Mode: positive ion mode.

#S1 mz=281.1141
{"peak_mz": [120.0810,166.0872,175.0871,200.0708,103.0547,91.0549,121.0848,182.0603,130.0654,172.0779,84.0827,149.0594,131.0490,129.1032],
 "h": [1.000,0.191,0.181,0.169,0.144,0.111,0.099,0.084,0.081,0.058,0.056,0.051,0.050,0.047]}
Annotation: Peaks explained: 200.0708 C12H10NO2+, 175.0871 C10H11N2O+, 166.0872 C9H12NO2+, 120.0810 C8H10N+, 103.0547 C8H7+, 91.0549 C7H7+. [M+H]+ of C13H16N2O5. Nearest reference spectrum Asp-Phe, NC(CC(=O)O)C(O)=NC(Cc1ccccc1)C(=O)O; the fit is partial, so an isomer is as likely. Class: Carboxylic acids and derivatives. Retention time: 2.7 min.

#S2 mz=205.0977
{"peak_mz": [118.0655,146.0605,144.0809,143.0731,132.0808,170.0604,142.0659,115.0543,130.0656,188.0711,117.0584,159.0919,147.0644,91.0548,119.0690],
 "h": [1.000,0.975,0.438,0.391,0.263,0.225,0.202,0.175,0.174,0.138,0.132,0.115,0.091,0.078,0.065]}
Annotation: Peaks explained: 146.0605 C9H8NO+, 144.0809 C10H10N+, 118.0655 C8H8N+. Neutral formula C11H12N2O2 ([M+H]+); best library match Tryptophan, SMILES NC(Cc1c[nH]c2ccccc12)C(=O)O. Class: Organoheterocyclic compounds / Indoles and derivatives. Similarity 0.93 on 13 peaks. Retention time: 2.5 min.

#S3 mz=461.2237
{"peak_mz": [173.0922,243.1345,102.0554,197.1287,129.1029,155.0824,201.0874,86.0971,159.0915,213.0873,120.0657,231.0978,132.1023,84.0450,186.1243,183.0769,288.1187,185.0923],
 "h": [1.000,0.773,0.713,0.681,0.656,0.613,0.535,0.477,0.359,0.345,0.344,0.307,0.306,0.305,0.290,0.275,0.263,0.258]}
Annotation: Fragment formulas: 243.1345 C11H19N2O4+, 173.0922 C7H13N2O3+. Likely formula C19H32N4O9 ([M+H]+, ion C19H33N4O9+). Retention time: 3.3 min.

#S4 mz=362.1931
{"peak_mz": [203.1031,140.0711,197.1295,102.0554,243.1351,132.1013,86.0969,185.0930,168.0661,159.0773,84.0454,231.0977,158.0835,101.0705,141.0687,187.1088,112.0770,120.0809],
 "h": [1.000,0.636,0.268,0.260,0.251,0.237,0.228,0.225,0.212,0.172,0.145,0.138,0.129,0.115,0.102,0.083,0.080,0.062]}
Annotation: Main product ions: 243.1351 C11H19N2O4+, 203.1031 C8H15N2O4+, 197.1295 C10H17N2O2+, 140.0711 C7H10NO2+, 102.0554 C4H8NO2+, 86.0969 C5H12N+. Likely formula C15H27N3O7 ([M+H]+, ion C15H28N3O7+). Retention time: 3.0 min.
Chance of each structure for C15H27N3O7 [M+H]+: 16% Thr-Glu-Leu, CC(C)CC(NC(=O)C(CCC(=O)O)NC(=O)C(N)C(C)O)C(=O)O | 14% Thr-Glu-Ile, CCC(C)C(NC(=O)C(CCC(=O)O)NC(=O)C(N)C(C)O)C(=O)O | 70% something else

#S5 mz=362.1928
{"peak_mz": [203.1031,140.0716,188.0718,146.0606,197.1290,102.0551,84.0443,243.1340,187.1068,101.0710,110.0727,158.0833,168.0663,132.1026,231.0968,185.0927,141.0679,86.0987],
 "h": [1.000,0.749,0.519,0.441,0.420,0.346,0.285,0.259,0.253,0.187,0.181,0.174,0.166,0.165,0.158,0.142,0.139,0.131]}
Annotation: Likely formula C15H27N3O7 ([M+H]+, ion C15H28N3O7+). Retention time: 2.9 min.

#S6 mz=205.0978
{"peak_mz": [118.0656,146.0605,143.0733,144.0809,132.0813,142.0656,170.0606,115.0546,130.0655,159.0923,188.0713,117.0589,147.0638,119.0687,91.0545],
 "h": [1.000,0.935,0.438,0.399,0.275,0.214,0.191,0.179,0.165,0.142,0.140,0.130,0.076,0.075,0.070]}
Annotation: Assigned ions: 146.0605 C9H8NO+, 144.0809 C10H10N+, 118.0656 C8H8N+. [M+H]+, C11H12N2O2, NC(Cc1c[nH]c2ccccc12)C(=O)O, Tryptophan [level 2]. (Organoheterocyclic compounds / Indoles and derivatives). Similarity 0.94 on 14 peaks. Retention time: 2.5 min.

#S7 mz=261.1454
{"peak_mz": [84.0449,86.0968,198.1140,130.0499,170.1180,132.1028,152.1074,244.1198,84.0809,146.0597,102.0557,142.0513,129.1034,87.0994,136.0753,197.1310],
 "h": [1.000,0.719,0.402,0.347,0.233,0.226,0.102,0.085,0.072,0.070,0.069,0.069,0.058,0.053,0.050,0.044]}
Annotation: Characteristic ions: 86.0968 leucine/isoleucine immonium. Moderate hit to gamma-Glutamylleucine, CC(C)CC(NC(=O)CCC(N)C(=O)O)C(=O)O; C11H20N2O5 as [M+H]+. The formula is firmer than the structure. Belongs to Organic acids and derivatives > Carboxylic acids and derivatives. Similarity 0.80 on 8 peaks. Retention time: 2.6 min.

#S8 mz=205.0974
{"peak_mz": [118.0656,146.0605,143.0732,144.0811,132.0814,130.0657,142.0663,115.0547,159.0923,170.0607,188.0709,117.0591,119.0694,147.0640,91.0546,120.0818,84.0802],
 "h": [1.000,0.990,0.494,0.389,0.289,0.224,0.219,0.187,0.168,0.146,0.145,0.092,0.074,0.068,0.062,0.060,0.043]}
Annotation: Peaks explained: 146.0605 C9H8NO+, 118.0656 C8H8N+. [M+H]+ of Tryptophan (C11H12N2O2); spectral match. NC(Cc1c[nH]c2ccccc12)C(=O)O. Compound class: Organoheterocyclic compounds > Indoles and derivatives. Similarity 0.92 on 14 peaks. Retention time: 2.5 min.

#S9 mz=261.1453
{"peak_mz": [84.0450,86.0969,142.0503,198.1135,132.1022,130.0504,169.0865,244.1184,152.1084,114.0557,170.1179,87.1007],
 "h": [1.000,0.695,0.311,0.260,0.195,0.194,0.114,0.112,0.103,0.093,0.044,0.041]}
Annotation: Fragment formulas: 198.1135 C10H16NO3+, 142.0503 C6H8NO3+, 86.0969 C5H12N+, 84.0450 C4H6NO+. [M+H]+ of C11H20N2O5: gamma-Glutamylleucine, CC(C)CC(NC(=O)CCC(N)C(=O)O)C(=O)O, or an isomer much like it. Class: Carboxylic acids and derivatives. Retention time: 2.9 min.
Chance of each structure for C11H20N2O5 [M+H]+: 48% gamma-Glutamylleucine, CC(C)CC(NC(=O)CCC(N)C(=O)O)C(=O)O | 5% gamma-Glu-Ile, CCC(C)C(NC(=O)CCC(N)C(=O)O)C(=O)O | 4% CC(C)CC(NC(CCC(N)=O)C(=O)O)C(=O)O | 3% Glu-Leu, CC(C)CC(NC(=O)C(N)CCC(=O)O)C(=O)O | 40% something else

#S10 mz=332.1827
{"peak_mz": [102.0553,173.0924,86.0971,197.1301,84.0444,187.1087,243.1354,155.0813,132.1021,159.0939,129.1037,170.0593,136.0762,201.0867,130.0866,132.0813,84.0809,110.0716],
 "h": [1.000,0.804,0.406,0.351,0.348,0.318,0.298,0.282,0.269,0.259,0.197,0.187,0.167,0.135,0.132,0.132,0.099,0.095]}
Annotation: Main product ions: 173.0924 C7H13N2O3+, 102.0553 C4H8NO2+, 86.0971 C5H12N+. Likely formula C14H25N3O6 ([M+H]+, ion C14H26N3O6+). Retention time: 2.9 min.
Chance of each structure for C14H25N3O6 [M+H]+: 8% Glu-Ala-Ile, CCC(C)C(NC(=O)C(C)NC(=O)C(N)CCC(=O)O)C(=O)O | 3% Glu-Ala-Leu, CC(C)CC(NC(=O)C(C)NC(=O)C(N)CCC(=O)O)C(=O)O | 89% something else

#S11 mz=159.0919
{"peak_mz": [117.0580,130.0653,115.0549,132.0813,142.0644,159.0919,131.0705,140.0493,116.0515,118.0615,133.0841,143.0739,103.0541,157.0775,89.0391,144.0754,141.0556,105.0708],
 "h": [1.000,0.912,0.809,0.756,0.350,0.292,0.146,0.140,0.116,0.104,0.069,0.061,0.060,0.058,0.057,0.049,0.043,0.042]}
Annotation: Main product ions: 130.0653 C9H8N+, 115.0549 C9H7+. Likely formula C10H10N2 ([M+H]+, ion C10H11N2+). Class: Indoles and derivatives. Retention time: 2.6 min.
Chance of each structure for C10H10N2 [M+H]+: 39% 1,2,3,4-tetrahydropyrrolo[2,3-b]indole, c1ccc2c3c([nH]c2c1)NCC3 | 10% 3-(aziridin-2-yl)-1H-indole, c1ccc2c(C3CN3)c[nH]c2c1 | 6% 2-(1H-indol-3-yl)ethanimine, N=CCc1c[nH]c2ccccc12 | 45% something else

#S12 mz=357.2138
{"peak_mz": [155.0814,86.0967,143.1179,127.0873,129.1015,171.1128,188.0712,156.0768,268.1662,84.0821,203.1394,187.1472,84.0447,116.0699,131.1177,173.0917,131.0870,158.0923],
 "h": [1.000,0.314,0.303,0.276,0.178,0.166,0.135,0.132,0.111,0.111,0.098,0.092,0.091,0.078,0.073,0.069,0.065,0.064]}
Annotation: Main product ions: 155.0814 C7H11N2O2+, 143.1179 C7H15N2O+, 127.0873 C6H11N2O+, 86.0967 C5H12N+. Likely formula C16H28N4O5 ([M+H]+, ion C16H29N4O5+). Retention time: 2.9 min.
Chance of each structure for C16H28N4O5 [M+H]+: 9% CC(C)CC(NC(=O)CNC(=O)C1CCCN1)C(=O)NC(C)C(=O)O (in silico) | 8% CCC(C)C(NC(=O)CNC(=O)C1CCCN1)C(=O)NC(C)C(=O)O (in silico) | 83% something else

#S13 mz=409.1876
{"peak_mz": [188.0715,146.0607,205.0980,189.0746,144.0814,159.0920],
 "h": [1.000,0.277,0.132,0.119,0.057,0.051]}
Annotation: Assigned ions: 205.0980 C11H13N2O2+, 188.0715 C11H10NO2+, 159.0920 C10H11N2+, 146.0607 C9H8NO+, 144.0814 C10H10N+. Composition C22H25N4O4+; not identified further. Class: Indoles and derivatives. Retention time: 2.6 min.
Chance of each structure for C11H12N2O2 [2M+H]+: 30% Tryptophan, NC(Cc1c[nH]c2ccccc12)C(=O)O | 70% something else

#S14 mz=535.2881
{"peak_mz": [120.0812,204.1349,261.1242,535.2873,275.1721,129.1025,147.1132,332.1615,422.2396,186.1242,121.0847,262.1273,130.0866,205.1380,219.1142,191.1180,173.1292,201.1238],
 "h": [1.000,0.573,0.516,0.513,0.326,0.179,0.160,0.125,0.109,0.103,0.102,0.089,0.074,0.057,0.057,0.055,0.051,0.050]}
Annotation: Peaks explained: 204.1349 C8H18N3O3+, 120.0812 C8H10N+. Likely formula C25H38N6O7 ([M+H]+, ion C25H39N6O7+). Class: Polypeptides. Retention time: 3.5 min.
Chance of each structure for C25H38N6O7 [M+H]+: 20% CC(=O)NC(C)C(=O)NC(Cc1ccccc1)C(=O)NC(C)C(=O)NCC(=O)NC(CCCCN)C(=O)O (in silico) | 80% something else

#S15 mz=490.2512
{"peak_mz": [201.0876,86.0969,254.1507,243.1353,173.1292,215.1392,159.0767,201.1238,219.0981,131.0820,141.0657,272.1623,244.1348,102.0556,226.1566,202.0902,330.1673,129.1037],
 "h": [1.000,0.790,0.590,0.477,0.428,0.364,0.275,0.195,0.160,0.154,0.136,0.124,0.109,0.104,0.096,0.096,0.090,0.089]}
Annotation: Fragment formulas: 254.1507 C12H20N3O3+, 201.0876 C8H13N2O4+, 86.0969 C5H12N+. Likely formula C20H35N5O9 ([M+H]+, ion C20H36N5O9+). Retention time: 3.3 min.
Chance of each structure for C20H35N5O9 [M+H]+: 11% CC(C)CC(NC(=O)C(CO)NC(=O)C(C)N)C(=O)NC(CCC(=O)O)C(=O)NC(C)C(=O)O (in silico) | 3% CCC(C)C(NC(=O)C(N)CO)C(=O)NC(CCC(=O)O)C(=O)NC(C)C(=O)NC(C)C(=O)O (in silico) | 86% something else

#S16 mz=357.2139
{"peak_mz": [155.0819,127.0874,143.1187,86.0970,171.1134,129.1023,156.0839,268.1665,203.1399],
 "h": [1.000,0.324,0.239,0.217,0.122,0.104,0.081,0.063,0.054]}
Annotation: Peaks explained: 155.0819 C7H11N2O2+, 127.0874 C6H11N2O+. Likely formula C16H28N4O5 ([M+H]+, ion C16H29N4O5+). Retention time: 2.9 min.
Chance of each structure for C16H28N4O5 [M+H]+: 9% CC(C)CC(NC(=O)CNC(=O)C1CCCN1)C(=O)NC(C)C(=O)O (in silico) | 8% CCC(C)C(NC(=O)CNC(=O)C1CCCN1)C(=O)NC(C)C(=O)O (in silico) | 83% something else

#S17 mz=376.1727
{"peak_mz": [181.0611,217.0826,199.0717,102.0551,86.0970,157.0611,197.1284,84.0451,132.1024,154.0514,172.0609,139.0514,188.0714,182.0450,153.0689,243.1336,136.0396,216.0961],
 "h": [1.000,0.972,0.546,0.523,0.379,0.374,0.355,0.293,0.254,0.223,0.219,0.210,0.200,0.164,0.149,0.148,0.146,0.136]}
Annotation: Main product ions: 217.0826 C8H13N2O5+, 199.0717 C8H11N2O4+, 181.0611 C8H9N2O3+, 102.0551 C4H8NO2+. Likely formula C15H25N3O8 ([M+H]+, ion C15H26N3O8+). Class: Polypeptides. Retention time: 2.5 min.
Chance of each structure for C15H25N3O8 [M+H]+: 10% Asp-Glu-Leu, CC(C)CC(NC(=O)C(CCC(=O)O)NC(=O)C(N)CC(=O)O)C(=O)O | 7% Asp-Glu-Ile, CCC(C)C(NC(=O)C(CCC(=O)O)NC(=O)C(N)CC(=O)O)C(=O)O | 4% Glu-Asp-Ile, CCC(C)C(NC(=O)C(CC(=O)O)NC(=O)C(N)CCC(=O)O)C(=O)O | 79% something else

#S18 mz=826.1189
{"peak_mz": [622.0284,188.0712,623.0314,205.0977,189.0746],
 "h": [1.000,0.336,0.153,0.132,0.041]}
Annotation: Unassigned. Retention time: 2.6 min.

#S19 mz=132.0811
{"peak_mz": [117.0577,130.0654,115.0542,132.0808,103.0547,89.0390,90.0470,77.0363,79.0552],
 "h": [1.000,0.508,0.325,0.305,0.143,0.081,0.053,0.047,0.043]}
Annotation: Main product ions: 115.0542 C9H7+, 103.0547 C8H7+, 89.0390 C7H5+, 79.0552 C6H7+. Composition C9H10N+; not identified further. Retention time: 2.6 min.

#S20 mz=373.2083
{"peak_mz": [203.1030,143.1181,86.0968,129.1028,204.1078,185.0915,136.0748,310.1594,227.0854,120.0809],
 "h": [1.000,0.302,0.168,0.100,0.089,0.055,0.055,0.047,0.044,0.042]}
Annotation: Composition C16H29N4O6+; not identified further. Another ion of the same compound would help confirm this. Retention time: 3.0 min.

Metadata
Source: Kyphosus
MS platform: maXis
Gut section: midgut 2
Method: polar C18, ESI positive, DDA, maXis HD
Extract: 50% MeOH/H2O
Material: gut digesta
Title: Fishgut Samples from Kona June 2019
Keywords: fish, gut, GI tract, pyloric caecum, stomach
